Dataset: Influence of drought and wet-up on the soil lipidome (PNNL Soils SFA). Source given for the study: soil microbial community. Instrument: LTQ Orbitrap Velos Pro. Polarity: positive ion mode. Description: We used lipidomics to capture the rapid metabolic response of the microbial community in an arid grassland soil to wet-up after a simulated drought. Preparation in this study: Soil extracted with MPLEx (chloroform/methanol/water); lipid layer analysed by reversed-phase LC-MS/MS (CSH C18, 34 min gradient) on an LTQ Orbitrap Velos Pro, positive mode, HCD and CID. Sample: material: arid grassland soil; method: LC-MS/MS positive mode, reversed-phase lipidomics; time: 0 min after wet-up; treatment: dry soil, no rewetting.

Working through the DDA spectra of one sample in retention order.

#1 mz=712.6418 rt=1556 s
694.6752(68) 509.4552(71) [C32H61O4+] 495.4397(331) [C31H59O4+] 481.4241(999) [C30H57O4+] 467.4081(447) [C29H55O4+] 453.3925(404) [C28H53O4+] 439.3772(79) [C27H51O4+] 282.2785(75) [C18H36NO+] 183.1739(41) [C12H23O+] 179.1791(41) [C13H23+] 123.1165(126) [C9H15+] 109.1007(167) [C8H13+] 97.1006(99) [C7H13+] 95.0850(133) [C7H11+]
Result: [M+NH4]+ of TG 40:0, C43H82O6 (rule-based lipid annotation).

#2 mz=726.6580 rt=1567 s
523.4716(28) 495.4397(999) [C31H59O4+] 467.4081(630) [C29H55O4+] 179.1790(45) [C13H23+] 137.1321(39) 123.1165(126) [C9H15+] 111.1164(36) 109.1008(147) [C8H13+] 97.1006(101) [C7H13+] 95.0850(114) [C7H11+]
Result: triacylglycerol; TG 41:0; C44H84O6; [M+NH4]+.

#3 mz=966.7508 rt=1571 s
361.2729(429) [C23H37O3+] 203.1790(976) [C15H23+] 201.1634(524) [C15H21+] 147.1165(453) [C11H15+] 145.1009(475) [C11H13+] 133.1008(833) [C10H13+] 131.0852(847) [C10H11+] 121.1008(484) [C9H13+] 119.0851(999) [C9H11+] 117.0695(620) [C9H9+] 105.0694(769) [C8H9+] 95.0850(487) [C7H11+] 93.0694(467) [C7H9+] 91.0537(880) [C7H7+]
Result: [M+NH4]+ of TG 60:13, C63H96O6 (rule-based lipid annotation).

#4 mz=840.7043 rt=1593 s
595.4716(96) [C39H63O4+] 575.5019(999) [C37H67O4+] 569.4561(125) [C37H61O4+] 567.4408(251) [C37H59O4+] 543.4394(282) [C35H59O4+] 521.4554(190) [C33H61O4+] 495.4405(135) [C31H59O4+] 231.1740(104) [C16H23O+] 213.1633(99) [C16H21+] 147.1163(94) [C11H15+] 135.1164(82) [C10H15+] 121.1008(140) [C9H13+] 109.1007(124) [C8H13+] 95.0851(117) [C7H11+]
Result: triacylglycerol; TG 50:6; C53H90O6; [M+NH4]+.

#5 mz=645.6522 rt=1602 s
645.6569(355) [C44H85O2+ (precursor)] 627.6423(406) [C44H83O+ (H2O lost)] 381.3833(274) 267.2675(127) [C18H35O+] 207.2103(115) [C15H27+] 151.1477(181) [C11H19+] 137.1322(301) [C10H17+] 135.1165(89) [C10H15+] 125.1321(150) [C9H17+] 123.1165(544) [C9H15+] 111.1164(405) [C8H15+] 109.1008(736) [C8H13+] 97.1006(432) [C7H13+] 95.0850(999) [C7H11+]
Result: Composition C44H85O2+; not identified further. Confidence 0.99.
